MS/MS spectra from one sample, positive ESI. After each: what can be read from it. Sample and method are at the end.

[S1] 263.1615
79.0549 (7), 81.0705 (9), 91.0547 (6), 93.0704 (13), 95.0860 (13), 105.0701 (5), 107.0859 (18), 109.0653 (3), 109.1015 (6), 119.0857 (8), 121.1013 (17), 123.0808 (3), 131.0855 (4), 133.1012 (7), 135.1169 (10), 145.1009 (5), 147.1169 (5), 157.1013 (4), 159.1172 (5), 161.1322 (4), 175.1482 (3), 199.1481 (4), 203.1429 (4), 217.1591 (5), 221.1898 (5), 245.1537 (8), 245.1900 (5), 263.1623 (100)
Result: Composition C14H24NaO3+; not identified further. Another ion of the same compound would help confirm this. (p = 0.97). Retention time: 9.1 min.
Peak formulas, by exact mass: 79.0549 C6H7+ loss of C8H17NaO3; 81.0705 C6H9+ loss of C8H15NaO3; 91.0547 C7H7+ loss of C7H17NaO3; 93.0704 C7H9+ loss of C7H15NaO3; 95.0860 C7H11+ loss of C7H13NaO3; 105.0701 C8H9+ loss of C6H15NaO3; 107.0859 C8H11+ loss of C6H13NaO3; 109.0653 C7H9O+ loss of C7H15NaO2; 109.1015 C8H13+ loss of C6H11NaO3; 119.0857 C9H11+ loss of C5H13NaO3; 123.0808 C8H11O+ loss of C6H13NaO2; 131.0855 C10H11+ loss of C4H13NaO3; 135.1169 C10H15+ loss of C4H9NaO3; 145.1009 C11H13+ loss of C3H11NaO3; 147.1169 C11H15+ loss of C3H9NaO3; 157.1013 C12H13+ loss of C2H11NaO3; 159.1172 C12H15+ loss of C2H9NaO3; 161.1322 C12H17+ loss of C2H7NaO3; 175.1482 C13H19+ loss of CH5NaO3; 203.1429 C14H19O+ loss of H5NaO2; 263.1623 precursor

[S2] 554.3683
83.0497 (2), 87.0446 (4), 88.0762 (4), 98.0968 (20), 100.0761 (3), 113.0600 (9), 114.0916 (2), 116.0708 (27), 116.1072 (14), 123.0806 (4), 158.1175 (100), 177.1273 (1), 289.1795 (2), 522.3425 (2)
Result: Composition C30H52NO8+; not identified further. (p = 0.98). Retention time: 9.2 min.
Peak formulas, by exact mass: 88.0762 C4H10NO+; 98.0968 C6H12N+; 113.0600 C6H9O2+; 116.0708 C5H10NO2+; 116.1072 C6H14NO+; 123.0806 C8H11O+; 158.1175 C8H16NO2+

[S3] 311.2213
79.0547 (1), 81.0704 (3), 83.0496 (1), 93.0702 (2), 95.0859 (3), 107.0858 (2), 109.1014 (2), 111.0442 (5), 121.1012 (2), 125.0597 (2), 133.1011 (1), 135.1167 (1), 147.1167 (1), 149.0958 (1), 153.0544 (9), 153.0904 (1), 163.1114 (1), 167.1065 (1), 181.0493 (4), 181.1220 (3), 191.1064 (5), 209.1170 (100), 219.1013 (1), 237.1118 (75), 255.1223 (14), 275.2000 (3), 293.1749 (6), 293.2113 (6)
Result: Composition C18H31O4+; not identified further. Another ion of the same compound would help confirm this. (p = 0.93). Retention time: 9.2 min.
Peak formulas, by exact mass: 111.0442 C6H7O2+; 153.0544 C8H9O3+ loss of C10H22O; 209.1170 C12H17O3+ loss of C6H14O; 293.2113 C18H29O3+ loss of H2O

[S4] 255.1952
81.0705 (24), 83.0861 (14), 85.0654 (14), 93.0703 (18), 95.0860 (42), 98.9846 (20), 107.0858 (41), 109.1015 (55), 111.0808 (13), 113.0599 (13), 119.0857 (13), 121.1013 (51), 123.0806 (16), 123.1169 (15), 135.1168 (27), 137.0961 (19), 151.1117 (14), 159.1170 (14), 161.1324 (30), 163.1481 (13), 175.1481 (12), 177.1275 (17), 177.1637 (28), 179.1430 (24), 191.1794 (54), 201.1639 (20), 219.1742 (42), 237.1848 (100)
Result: Composition C15H27O3+; not identified further. (p = 1.00). Retention time: 9.3 min.
Peak formulas, by exact mass: 81.0705 C6H9+ loss of C9H18O3; 83.0861 C6H11+ loss of C9H16O3; 85.0654 C5H9O+ loss of C10H18O2; 93.0703 C7H9+ loss of C8H18O3; 95.0860 C7H11+ loss of C8H16O3; 107.0858 C8H11+ loss of C7H16O3; 109.1015 C8H13+ loss of C7H14O3; 111.0808 C7H11O+ loss of C8H16O2; 113.0599 C6H9O2+ loss of C9H18O; 119.0857 C9H11+ loss of C6H16O3; 123.0806 C8H11O+ loss of C7H16O2; 123.1169 C9H15+ loss of C6H12O3; 135.1168 C10H15+ loss of C5H12O3; 137.0961 C9H13O+ loss of C6H14O2; 151.1117 C10H15O+ loss of C5H12O2; 159.1170 C12H15+ loss of C3H12O3; 161.1324 C12H17+ loss of C3H10O3; 163.1481 C12H19+ loss of C3H8O3; 175.1481 C13H19+ loss of C2H8O3; 177.1275 C12H17O+ loss of C3H10O2; 177.1637 C13H21+ loss of C2H6O3; 179.1430 C12H19O+ loss of C3H8O2; 191.1794 C14H23+ loss of CH2O2 + H2O; 201.1639 C15H21+ loss of 3 H2O; 219.1742 C15H23O+ loss of 2 H2O; 237.1848 C15H25O2+ loss of H2O

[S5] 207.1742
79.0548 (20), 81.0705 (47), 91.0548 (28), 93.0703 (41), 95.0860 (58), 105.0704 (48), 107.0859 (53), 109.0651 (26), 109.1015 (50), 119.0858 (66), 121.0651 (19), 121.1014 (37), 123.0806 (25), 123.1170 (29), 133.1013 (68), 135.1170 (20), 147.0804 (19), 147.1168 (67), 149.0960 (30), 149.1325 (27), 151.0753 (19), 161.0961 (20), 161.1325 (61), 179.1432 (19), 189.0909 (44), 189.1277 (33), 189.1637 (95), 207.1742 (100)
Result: Composition C14H23O+; not identified further. (p = 1.00). Retention time: 9.3 min.
Peak formulas, by exact mass: 79.0548 C6H7+ loss of C8H16O; 81.0705 C6H9+ loss of C8H14O; 91.0548 C7H7+ loss of C7H16O; 93.0703 C7H9+ loss of C7H14O; 95.0860 C7H11+ loss of C7H12O; 105.0704 C8H9+ loss of C6H14O; 107.0859 C8H11+ loss of C6H12O; 109.0651 C7H9O+ loss of C7H14; 109.1015 C8H13+ loss of C6H10O; 119.0858 C9H11+ loss of C5H12O; 121.0651 C8H9O+ loss of C6H14; 123.0806 C8H11O+ loss of C6H12; 123.1170 C9H15+ loss of C5H8O; 135.1170 C10H15+ loss of C4H8O; 147.1168 C11H15+ loss of C3H8O; 149.0960 C10H13O+ loss of C4H10; 149.1325 C11H17+ loss of C3H6O; 161.1325 C12H17+ loss of C2H6O; 179.1432 C12H19O+ loss of C2H4; 189.1637 C14H21+ loss of H2O; 207.1742 precursor

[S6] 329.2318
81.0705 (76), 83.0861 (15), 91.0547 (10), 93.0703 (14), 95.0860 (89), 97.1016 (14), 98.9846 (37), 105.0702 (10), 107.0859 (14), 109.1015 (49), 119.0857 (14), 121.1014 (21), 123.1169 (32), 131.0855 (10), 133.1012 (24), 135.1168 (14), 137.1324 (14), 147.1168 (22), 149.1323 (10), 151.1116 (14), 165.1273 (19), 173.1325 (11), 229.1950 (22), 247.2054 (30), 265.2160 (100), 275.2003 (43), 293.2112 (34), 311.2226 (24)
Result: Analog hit: a known compound | O=C(O)CCCCCCCCCCC(=O)CCCCC(=O)O | [M+H]+ | delta +14.0157 | +CH2. 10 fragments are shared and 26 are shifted. Likely C18H32O5, observed as [M+H]+. Suggests one more CH2 (methylated form or homolog). The scaffold is a hypothesis. Retention time: 9.4 min.
Peak formulas, by exact mass: 81.0705 C6H9+; 83.0861 C6H11+; 91.0547 C7H7+; 93.0703 C7H9+; 95.0860 C7H11+; 97.1016 C7H13+; 105.0702 C8H9+; 107.0859 C8H11+; 109.1015 C8H13+; 119.0857 C9H11+; 123.1169 C9H15+; 131.0855 C10H11+ loss of C8H22O5; 135.1168 C10H15+ loss of C8H18O5; 137.1324 C10H17+ loss of C8H16O5; 147.1168 C11H15+ loss of C7H18O5; 149.1323 C11H17+ loss of C7H16O5; 151.1116 C10H15O+ loss of C8H18O4; 165.1273 C11H17O+ loss of C7H16O4; 173.1325 C13H17+ loss of C5H16O5; 229.1950 C17H25+ loss of CH8O5; 247.2054 C17H27O+ loss of CH6O4; 265.2160 C17H29O2+ loss of CH2O2 + H2O; 275.2003 C18H27O2+ loss of 3 H2O; 293.2112 C18H29O3+ loss of 2 H2O; 311.2226 C18H31O4+ loss of H2O

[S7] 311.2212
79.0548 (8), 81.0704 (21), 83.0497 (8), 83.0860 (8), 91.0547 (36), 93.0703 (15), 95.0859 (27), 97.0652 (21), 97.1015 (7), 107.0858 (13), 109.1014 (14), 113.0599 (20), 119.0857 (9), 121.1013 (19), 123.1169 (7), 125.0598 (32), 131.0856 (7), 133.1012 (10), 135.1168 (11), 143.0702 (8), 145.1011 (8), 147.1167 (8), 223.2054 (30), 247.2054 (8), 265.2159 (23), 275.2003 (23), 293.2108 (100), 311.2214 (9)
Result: Composition C18H31O4+; not identified further. (p = 0.99). Retention time: 9.5 min.
Peak formulas, by exact mass: 79.0548 C6H7+; 81.0704 C6H9+; 83.0497 C5H7O+; 83.0860 C6H11+; 91.0547 C7H7+; 93.0703 C7H9+; 95.0859 C7H11+; 97.0652 C6H9O+; 97.1015 C7H13+; 107.0858 C8H11+; 109.1014 C8H13+; 113.0599 C6H9O2+ loss of C12H22O2; 119.0857 C9H11+ loss of C9H20O4; 123.1169 C9H15+ loss of C9H16O4; 125.0598 C7H9O2+ loss of C11H22O2; 131.0856 C10H11+ loss of C8H20O4; 135.1168 C10H15+ loss of C8H16O4; 143.0702 C7H11O3+ loss of C11H20O; 145.1011 C11H13+ loss of C7H18O4; 147.1167 C11H15+ loss of C7H16O4; 223.2054 C15H27O+ loss of C3H4O3; 247.2054 C17H27O+ loss of CH2O2 + H2O; 265.2159 C17H29O2+ loss of CH2O2; 275.2003 C18H27O2+ loss of 2 H2O; 293.2108 C18H29O3+ loss of H2O; 311.2214 precursor

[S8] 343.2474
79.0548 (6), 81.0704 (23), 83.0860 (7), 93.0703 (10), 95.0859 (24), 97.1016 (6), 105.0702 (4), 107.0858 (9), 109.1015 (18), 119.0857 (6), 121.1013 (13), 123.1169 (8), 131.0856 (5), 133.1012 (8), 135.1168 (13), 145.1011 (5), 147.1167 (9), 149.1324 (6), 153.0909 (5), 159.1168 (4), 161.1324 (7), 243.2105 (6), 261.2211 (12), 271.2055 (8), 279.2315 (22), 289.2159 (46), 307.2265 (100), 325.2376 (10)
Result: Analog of 8-hydroxy-8-(3-octyloxiran-2-yl)octanoic acid (CCCCCCCCC1OC1C(O)CCCCCCC(=O)O); mass difference +27.9949, +CO. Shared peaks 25, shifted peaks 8. That gives C19H34O5 ([M+H]+). The scaffold is a hypothesis. Retention time: 9.6 min.
Peak formulas, by exact mass: 79.0548 C6H7+; 81.0704 C6H9+; 83.0860 C6H11+; 93.0703 C7H9+; 95.0859 C7H11+; 97.1016 C7H13+; 105.0702 C8H9+; 107.0858 C8H11+; 109.1015 C8H13+; 119.0857 C9H11+; 123.1169 C9H15+; 131.0856 C10H11+; 135.1168 C10H15+; 147.1167 C11H15+ loss of C8H20O5; 149.1324 C11H17+ loss of C8H18O5; 153.0909 C9H13O2+ loss of C10H22O3; 159.1168 C12H15+ loss of C7H20O5; 161.1324 C12H17+ loss of C7H18O5; 243.2105 C18H27+ loss of CH8O5; 261.2211 C18H29O+ loss of CH6O4; 271.2055 C19H27O+ loss of H8O4; 279.2315 C18H31O2+ loss of CH2O2 + H2O; 289.2159 C19H29O2+ loss of 3 H2O; 307.2265 C19H31O3+ loss of 2 H2O

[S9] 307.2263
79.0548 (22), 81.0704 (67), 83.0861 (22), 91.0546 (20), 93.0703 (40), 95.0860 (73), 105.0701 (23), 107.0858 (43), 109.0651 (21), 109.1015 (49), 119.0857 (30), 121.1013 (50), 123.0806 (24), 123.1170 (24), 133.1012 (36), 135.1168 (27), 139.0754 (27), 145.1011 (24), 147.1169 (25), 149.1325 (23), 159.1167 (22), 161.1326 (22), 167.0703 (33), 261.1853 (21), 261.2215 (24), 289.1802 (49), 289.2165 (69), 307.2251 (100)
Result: Composition C19H31O3+; not identified further. (p = 1.00) Co-elutes with S8, which gives this ion as a fragment: possibly formed in the source. Retention time: 9.6 min.
Peak formulas, by exact mass: 79.0548 C6H7+; 81.0704 C6H9+; 83.0861 C6H11+; 91.0546 C7H7+; 93.0703 C7H9+; 95.0860 C7H11+; 105.0701 C8H9+; 107.0858 C8H11+; 109.0651 C7H9O+ loss of C12H22O2; 109.1015 C8H13+ loss of C11H18O3; 119.0857 C9H11+ loss of C10H20O3; 123.0806 C8H11O+ loss of C11H20O2; 123.1170 C9H15+ loss of C10H16O3; 135.1168 C10H15+ loss of C9H16O3; 139.0754 C8H11O2+ loss of C11H20O; 145.1011 C11H13+ loss of C8H18O3; 147.1169 C11H15+ loss of C8H16O3; 149.1325 C11H17+ loss of C8H14O3; 159.1167 C12H15+ loss of C7H16O3; 161.1326 C12H17+ loss of C7H14O3; 167.0703 C9H11O3+ loss of C10H20; 261.1853 C17H25O2+ loss of C2H6O; 261.2215 C18H29O+ loss of CH2O2; 289.2165 C19H29O2+ loss of H2O; 307.2251 precursor

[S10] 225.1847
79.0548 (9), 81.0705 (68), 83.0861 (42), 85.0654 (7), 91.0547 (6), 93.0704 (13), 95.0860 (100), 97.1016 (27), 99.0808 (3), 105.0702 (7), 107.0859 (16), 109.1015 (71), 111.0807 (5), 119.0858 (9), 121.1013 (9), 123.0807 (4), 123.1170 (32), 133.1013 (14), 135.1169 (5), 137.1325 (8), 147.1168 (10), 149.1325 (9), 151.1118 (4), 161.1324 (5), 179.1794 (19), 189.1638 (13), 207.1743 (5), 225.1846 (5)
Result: Level 3: related to FA 20:2, with -C6H12 (-84.0939 Da). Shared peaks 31, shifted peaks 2. Likely C14H24O2, observed as [M+H]+. Probably C6H12 fewer (shorter chain); the site is not known. Retention time: 9.6 min.
Peak formulas, by exact mass: 79.0548 C6H7+ loss of C8H18O2; 81.0705 C6H9+ loss of C8H16O2; 83.0861 C6H11+ loss of C8H14O2; 85.0654 C5H9O+ loss of C9H16O; 91.0547 C7H7+ loss of C7H18O2; 93.0704 C7H9+ loss of C7H16O2; 95.0860 C7H11+ loss of C7H14O2; 97.1016 C7H13+ loss of C7H12O2; 99.0808 C6H11O+ loss of C8H14O; 105.0702 C8H9+ loss of C6H16O2; 107.0859 C8H11+ loss of C6H14O2; 109.1015 C8H13+ loss of C6H12O2; 111.0807 C7H11O+ loss of C7H14O; 119.0858 C9H11+ loss of C5H14O2; 123.0807 C8H11O+ loss of C6H14O; 123.1170 C9H15+ loss of C5H10O2; 135.1169 C10H15+ loss of C4H10O2; 137.1325 C10H17+ loss of C4H8O2; 147.1168 C11H15+ loss of C3H10O2; 149.1325 C11H17+ loss of C3H8O2; 151.1118 C10H15O+ loss of C4H10O; 161.1324 C12H17+ loss of C2H8O2; 189.1638 C14H21+ loss of 2 H2O; 207.1743 C14H23O+ loss of H2O; 225.1846 precursor

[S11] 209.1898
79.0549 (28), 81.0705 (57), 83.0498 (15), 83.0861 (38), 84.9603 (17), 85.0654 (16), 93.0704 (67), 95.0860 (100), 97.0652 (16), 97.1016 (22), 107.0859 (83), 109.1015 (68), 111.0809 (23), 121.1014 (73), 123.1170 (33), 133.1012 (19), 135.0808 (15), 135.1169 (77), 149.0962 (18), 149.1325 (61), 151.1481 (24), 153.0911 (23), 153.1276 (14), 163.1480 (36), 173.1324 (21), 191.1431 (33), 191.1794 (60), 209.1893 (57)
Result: Composition C14H25O+; not identified further. (p = 1.00). Retention time: 9.7 min.
Peak formulas, by exact mass: 79.0549 C6H7+ loss of C8H18O; 81.0705 C6H9+ loss of C8H16O; 83.0498 C5H7O+ loss of C9H18; 83.0861 C6H11+ loss of C8H14O; 85.0654 C5H9O+ loss of C9H16; 93.0704 C7H9+ loss of C7H16O; 95.0860 C7H11+ loss of C7H14O; 97.0652 C6H9O+ loss of C8H16; 97.1016 C7H13+ loss of C7H12O; 107.0859 C8H11+ loss of C6H14O; 109.1015 C8H13+ loss of C6H12O; 111.0809 C7H11O+ loss of C7H14; 123.1170 C9H15+ loss of C5H10O; 135.1169 C10H15+ loss of C4H10O; 149.1325 C11H17+ loss of C3H8O; 151.1481 C11H19+ loss of C3H6O; 153.1276 C10H17O+ loss of C4H8; 163.1480 C12H19+ loss of C2H6O; 191.1794 C14H23+ loss of H2O; 209.1893 precursor

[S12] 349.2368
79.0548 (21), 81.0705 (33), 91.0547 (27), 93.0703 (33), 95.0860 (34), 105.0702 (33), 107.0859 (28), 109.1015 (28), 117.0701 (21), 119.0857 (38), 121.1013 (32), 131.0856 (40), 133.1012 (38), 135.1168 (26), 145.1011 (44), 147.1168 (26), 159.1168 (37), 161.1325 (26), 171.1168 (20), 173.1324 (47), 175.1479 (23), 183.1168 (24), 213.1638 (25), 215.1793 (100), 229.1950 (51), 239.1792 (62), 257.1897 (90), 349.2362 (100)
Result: Composition C21H33O4+; not identified further. (p = 1.00). Retention time: 9.7 min.
Peak formulas, by exact mass: 79.0548 C6H7+; 81.0705 C6H9+; 91.0547 C7H7+; 93.0703 C7H9+; 95.0860 C7H11+; 105.0702 C8H9+; 107.0859 C8H11+; 109.1015 C8H13+; 117.0701 C9H9+; 119.0857 C9H11+; 131.0856 C10H11+; 135.1168 C10H15+; 145.1011 C11H13+; 147.1168 C11H15+; 159.1168 C12H15+ loss of C9H18O4; 161.1325 C12H17+ loss of C9H16O4; 171.1168 C13H15+ loss of C8H18O4; 173.1324 C13H17+ loss of C8H16O4; 175.1479 C13H19+ loss of C8H14O4; 183.1168 C14H15+ loss of C7H18O4; 213.1638 C16H21+ loss of C5H12O4; 215.1793 C16H23+ loss of C5H10O4; 229.1950 C17H25+ loss of C4H8O4; 239.1792 C18H23+ loss of C3H10O4; 257.1897 C18H25O+ loss of C3H8O3; 349.2362 precursor

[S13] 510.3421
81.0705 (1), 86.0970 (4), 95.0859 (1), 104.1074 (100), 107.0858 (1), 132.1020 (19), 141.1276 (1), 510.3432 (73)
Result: Composition C28H48NO7+; not identified further. Likely class: Fatty Acyls. (p = 0.91). Retention time: 9.7 min.
Peak formulas, by exact mass: 86.0970 C5H12N+; 104.1074 C5H14NO+; 132.1020 C6H14NO2+; 510.3432 precursor

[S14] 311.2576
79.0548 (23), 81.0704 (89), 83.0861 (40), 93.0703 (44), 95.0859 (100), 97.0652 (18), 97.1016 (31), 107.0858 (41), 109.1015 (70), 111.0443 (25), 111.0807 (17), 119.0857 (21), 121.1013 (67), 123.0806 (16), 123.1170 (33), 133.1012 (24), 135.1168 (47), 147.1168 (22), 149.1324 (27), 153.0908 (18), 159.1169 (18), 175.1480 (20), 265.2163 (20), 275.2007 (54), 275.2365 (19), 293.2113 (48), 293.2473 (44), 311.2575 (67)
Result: Composition C19H35O3+; not identified further. (p = 1.00). Retention time: 9.8 min.
Peak formulas, by exact mass: 79.0548 C6H7+; 81.0704 C6H9+; 83.0861 C6H11+; 93.0703 C7H9+; 95.0859 C7H11+; 97.0652 C6H9O+; 97.1016 C7H13+; 107.0858 C8H11+; 109.1015 C8H13+; 111.0443 C6H7O2+; 111.0807 C7H11O+; 119.0857 C9H11+ loss of C10H24O3; 123.0806 C8H11O+ loss of C11H24O2; 123.1170 C9H15+ loss of C10H20O3; 135.1168 C10H15+ loss of C9H20O3; 147.1168 C11H15+ loss of C8H20O3; 149.1324 C11H17+ loss of C8H18O3; 153.0908 C9H13O2+ loss of C10H22O; 159.1169 C12H15+ loss of C7H20O3; 265.2163 C17H29O2+ loss of C2H6O; 293.2473 C19H33O2+ loss of H2O; 311.2575 precursor

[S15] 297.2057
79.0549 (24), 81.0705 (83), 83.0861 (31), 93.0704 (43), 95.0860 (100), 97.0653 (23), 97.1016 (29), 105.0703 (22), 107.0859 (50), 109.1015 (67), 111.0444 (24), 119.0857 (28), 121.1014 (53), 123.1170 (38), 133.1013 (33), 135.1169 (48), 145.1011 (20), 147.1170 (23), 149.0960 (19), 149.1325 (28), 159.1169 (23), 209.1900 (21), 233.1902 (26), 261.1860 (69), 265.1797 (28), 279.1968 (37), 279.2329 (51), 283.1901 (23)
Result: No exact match. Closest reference: FA 17:2;O ([M+H-H2O]+ 265.2162), shifted by +31.9898 (+O2). (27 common, 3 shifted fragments) That gives C17H29O4+. The link is tentative. Retention time: 9.8 min.
Peak formulas, by exact mass: 79.0549 C6H7+; 81.0705 C6H9+; 83.0861 C6H11+; 93.0704 C7H9+; 95.0860 C7H11+; 97.0653 C6H9O+; 97.1016 C7H13+; 105.0703 C8H9+ loss of C9H20O4; 107.0859 C8H11+ loss of C9H18O4; 109.1015 C8H13+ loss of C9H16O4; 111.0444 C6H7O2+ loss of C11H22O2; 119.0857 C9H11+ loss of C8H18O4; 123.1170 C9H15+ loss of C8H14O4; 135.1169 C10H15+ loss of C7H14O4; 145.1011 C11H13+ loss of C6H16O4; 147.1170 C11H15+ loss of C6H14O4; 149.1325 C11H17+ loss of C6H12O4; 159.1169 C12H15+ loss of C5H14O4; 261.1860 C17H25O2+ loss of 2 H2O; 279.1968 C17H27O3+ loss of H2O

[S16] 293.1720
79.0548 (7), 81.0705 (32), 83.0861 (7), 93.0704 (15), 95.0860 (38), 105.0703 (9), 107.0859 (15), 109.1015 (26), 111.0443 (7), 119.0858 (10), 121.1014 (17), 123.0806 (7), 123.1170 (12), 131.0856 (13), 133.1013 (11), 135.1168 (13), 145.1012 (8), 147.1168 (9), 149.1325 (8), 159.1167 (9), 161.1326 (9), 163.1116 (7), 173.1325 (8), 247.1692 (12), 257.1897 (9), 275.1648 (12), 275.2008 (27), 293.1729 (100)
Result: Ion C15H26NaO4+, likely [M+Na]+ of C15H26O4; structure open. (p = 0.92). Retention time: 9.8 min.
Peak formulas, by exact mass: 79.0548 C6H7+; 81.0705 C6H9+; 83.0861 C6H11+; 93.0704 C7H9+; 95.0860 C7H11+ loss of C8H15NaO4; 105.0703 C8H9+ loss of C7H17NaO4; 107.0859 C8H11+ loss of C7H15NaO4; 109.1015 C8H13+ loss of C7H13NaO4; 111.0443 C6H7O2+ loss of C9H19NaO2; 119.0858 C9H11+ loss of C6H15NaO4; 123.0806 C8H11O+ loss of C7H15NaO3; 123.1170 C9H15+ loss of C6H11NaO4; 131.0856 C10H11+ loss of C5H15NaO4; 135.1168 C10H15+ loss of C5H11NaO4; 145.1012 C11H13+ loss of C4H13NaO4; 147.1168 C11H15+ loss of C4H11NaO4; 149.1325 C11H17+ loss of C4H9NaO4; 159.1167 C12H15+ loss of C3H11NaO4; 161.1326 C12H17+ loss of C3H9NaO4; 163.1116 C11H15O+ loss of C4H11NaO3; 173.1325 C13H17+ loss of C2H9NaO4; 293.1729 precursor

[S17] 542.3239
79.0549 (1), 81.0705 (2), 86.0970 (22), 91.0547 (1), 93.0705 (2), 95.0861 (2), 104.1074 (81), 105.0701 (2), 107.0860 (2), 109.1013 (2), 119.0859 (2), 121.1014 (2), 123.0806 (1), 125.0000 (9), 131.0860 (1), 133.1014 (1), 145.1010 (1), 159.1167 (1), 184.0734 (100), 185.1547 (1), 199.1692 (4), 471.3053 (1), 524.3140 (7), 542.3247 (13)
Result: [M+H]+ of LPC 20:5, C28H48NO7P (rule-based lipid annotation). Retention time: 9.8 min.
Peak formulas, by exact mass: 86.0970 C5H12N+; 104.1074 C5H14NO+; 125.0000 C2H6O4P+; 184.0734 C5H15NO4P+; 199.1692 C12H23O2+; 524.3140 C28H47NO6P+ loss of H2O; 542.3247 precursor

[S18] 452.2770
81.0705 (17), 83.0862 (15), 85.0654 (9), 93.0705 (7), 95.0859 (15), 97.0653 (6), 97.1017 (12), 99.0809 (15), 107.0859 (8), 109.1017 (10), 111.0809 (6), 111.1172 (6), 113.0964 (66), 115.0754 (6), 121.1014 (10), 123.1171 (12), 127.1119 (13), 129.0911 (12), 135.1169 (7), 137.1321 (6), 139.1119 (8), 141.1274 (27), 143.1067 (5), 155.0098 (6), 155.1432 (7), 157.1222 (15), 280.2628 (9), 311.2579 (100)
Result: Level 3: LPE 16:1 | C21H42NO7P | [M+H]+. Retention time: 9.8 min.
Peak formulas, by exact mass: 81.0705 C6H9+; 83.0862 C6H11+; 85.0654 C5H9O+; 93.0705 C7H9+; 95.0859 C7H11+; 97.0653 C6H9O+; 97.1017 C7H13+; 99.0809 C6H11O+; 107.0859 C8H11+; 109.1017 C8H13+; 111.0809 C7H11O+; 111.1172 C8H15+; 113.0964 C7H13O+; 115.0754 C6H11O2+; 123.1171 C9H15+; 127.1119 C8H15O+; 129.0911 C7H13O2+; 135.1169 C10H15+; 137.1321 C10H17+; 139.1119 C9H15O+; 141.1274 C9H17O+; 143.1067 C8H15O2+; 155.0098 C3H8O5P+; 155.1432 C10H19O+; 157.1222 C9H17O2+; 311.2579 C19H35O3+ loss of C2H8NO4P

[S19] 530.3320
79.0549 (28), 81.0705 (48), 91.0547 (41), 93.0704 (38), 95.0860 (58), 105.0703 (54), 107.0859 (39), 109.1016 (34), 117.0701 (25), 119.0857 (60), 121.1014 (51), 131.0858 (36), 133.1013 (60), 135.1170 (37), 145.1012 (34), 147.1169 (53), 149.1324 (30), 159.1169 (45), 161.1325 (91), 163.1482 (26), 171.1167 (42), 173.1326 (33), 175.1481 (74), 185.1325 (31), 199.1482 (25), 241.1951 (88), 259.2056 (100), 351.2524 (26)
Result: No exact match. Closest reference: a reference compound, C=C1C(OC2OC(CO)C(O)C(O)C2O)CC2C(C)(C)C(O)CCC2(C)C1CCC(C)=CCO ([M+NH4]+ 502.3374), shifted by +27.9949 (+CO). 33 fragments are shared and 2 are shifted. Ion C27H48NO9+, neutral C27H44O9. Treat the relationship as a lead only. Retention time: 9.9 min.
Peak formulas, by exact mass: 79.0549 C6H7+; 81.0705 C6H9+; 91.0547 C7H7+; 93.0704 C7H9+; 95.0860 C7H11+; 105.0703 C8H9+; 107.0859 C8H11+; 109.1016 C8H13+; 117.0701 C9H9+; 119.0857 C9H11+; 131.0858 C10H11+; 135.1170 C10H15+; 145.1012 C11H13+; 147.1169 C11H15+; 149.1324 C11H17+; 159.1169 C12H15+; 161.1325 C12H17+; 163.1482 C12H19+; 171.1167 C13H15+; 173.1326 C13H17+; 175.1481 C13H19+; 185.1325 C14H17+; 199.1482 C15H19+; 241.1951 C18H25+

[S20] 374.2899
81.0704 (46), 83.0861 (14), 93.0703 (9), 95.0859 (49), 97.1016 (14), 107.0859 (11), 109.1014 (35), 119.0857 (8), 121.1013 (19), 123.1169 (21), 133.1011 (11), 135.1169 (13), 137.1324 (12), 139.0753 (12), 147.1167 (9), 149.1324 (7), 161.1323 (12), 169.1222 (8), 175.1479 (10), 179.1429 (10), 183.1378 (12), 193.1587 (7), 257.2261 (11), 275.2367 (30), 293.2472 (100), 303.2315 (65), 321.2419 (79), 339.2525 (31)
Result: Ion C20H40NO5+, likely [M+NH4]+ of C20H36O5; structure open. (p = 0.98). Retention time: 9.9 min.
Peak formulas, by exact mass: 81.0704 C6H9+; 83.0861 C6H11+; 93.0703 C7H9+; 95.0859 C7H11+; 97.1016 C7H13+; 107.0859 C8H11+; 109.1014 C8H13+; 119.0857 C9H11+; 123.1169 C9H15+; 135.1169 C10H15+; 137.1324 C10H17+; 139.0753 C8H11O2+; 147.1167 C11H15+; 149.1324 C11H17+; 161.1323 C12H17+; 169.1222 C10H17O2+; 175.1479 C13H19+ loss of C7H21NO5; 179.1429 C12H19O+ loss of C8H21NO4; 183.1378 C11H19O2+ loss of C9H21NO3; 193.1587 C13H21O+ loss of C7H19NO4; 257.2261 C19H29+ loss of CH11NO5; 275.2367 C19H31O+ loss of CH9NO4; 293.2472 C19H33O2+ loss of CH7NO3

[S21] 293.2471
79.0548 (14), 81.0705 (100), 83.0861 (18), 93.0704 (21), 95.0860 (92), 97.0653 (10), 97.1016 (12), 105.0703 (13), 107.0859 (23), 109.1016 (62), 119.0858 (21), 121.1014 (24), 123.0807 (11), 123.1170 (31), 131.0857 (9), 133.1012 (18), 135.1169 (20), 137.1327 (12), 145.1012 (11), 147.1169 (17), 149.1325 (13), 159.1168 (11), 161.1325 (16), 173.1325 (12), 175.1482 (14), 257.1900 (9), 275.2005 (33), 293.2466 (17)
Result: Composition C19H33O2+; not identified further. (p = 1.00). Retention time: 9.9 min.
Peak formulas, by exact mass: 79.0548 C6H7+; 81.0705 C6H9+; 83.0861 C6H11+; 93.0704 C7H9+; 95.0860 C7H11+ loss of C12H22O2; 97.0653 C6H9O+ loss of C13H24O; 97.1016 C7H13+ loss of C12H20O2; 105.0703 C8H9+ loss of C11H24O2; 107.0859 C8H11+ loss of C11H22O2; 109.1016 C8H13+ loss of C11H20O2; 119.0858 C9H11+ loss of C10H22O2; 123.0807 C8H11O+ loss of C11H22O; 123.1170 C9H15+ loss of C10H18O2; 131.0857 C10H11+ loss of C9H22O2; 135.1169 C10H15+ loss of C9H18O2; 137.1327 C10H17+ loss of C9H16O2; 145.1012 C11H13+ loss of C8H20O2; 147.1169 C11H15+ loss of C8H18O2; 149.1325 C11H17+ loss of C8H16O2; 159.1168 C12H15+ loss of C7H18O2; 161.1325 C12H17+ loss of C7H16O2; 175.1482 C13H19+ loss of C6H14O2; 293.2466 precursor

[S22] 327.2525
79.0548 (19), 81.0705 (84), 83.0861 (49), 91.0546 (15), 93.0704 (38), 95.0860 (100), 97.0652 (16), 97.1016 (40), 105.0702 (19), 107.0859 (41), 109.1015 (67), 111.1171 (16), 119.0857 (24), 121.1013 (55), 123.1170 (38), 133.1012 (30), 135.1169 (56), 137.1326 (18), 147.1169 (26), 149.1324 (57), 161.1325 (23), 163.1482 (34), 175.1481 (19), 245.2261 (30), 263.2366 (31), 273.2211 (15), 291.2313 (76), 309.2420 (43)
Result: Composition C19H35O4+; not identified further. (p = 1.00). Retention time: 9.9 min.
Peak formulas, by exact mass: 79.0548 C6H7+; 81.0705 C6H9+; 83.0861 C6H11+; 91.0546 C7H7+; 93.0704 C7H9+; 95.0860 C7H11+; 97.0652 C6H9O+; 97.1016 C7H13+; 105.0702 C8H9+; 107.0859 C8H11+; 109.1015 C8H13+; 111.1171 C8H15+; 119.0857 C9H11+; 123.1170 C9H15+; 135.1169 C10H15+ loss of C9H20O4; 137.1326 C10H17+ loss of C9H18O4; 147.1169 C11H15+ loss of C8H20O4; 149.1324 C11H17+ loss of C8H18O4; 161.1325 C12H17+ loss of C7H18O4; 163.1482 C12H19+ loss of C7H16O4; 175.1481 C13H19+ loss of C6H16O4; 245.2261 C18H29+ loss of CH6O4; 263.2366 C18H31O+ loss of CH2O2 + H2O; 273.2211 C19H29O+ loss of 3 H2O

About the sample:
Source given for the study: environmental samples
Mass spectrometer: Q Exactive
Sample: storage ph: 7; treatment: xenobiotic mix spike; setting: coastal seawater pier; material: seawater extracted on PPL resin; time: 20 h; dose: 10 ng
Dataset: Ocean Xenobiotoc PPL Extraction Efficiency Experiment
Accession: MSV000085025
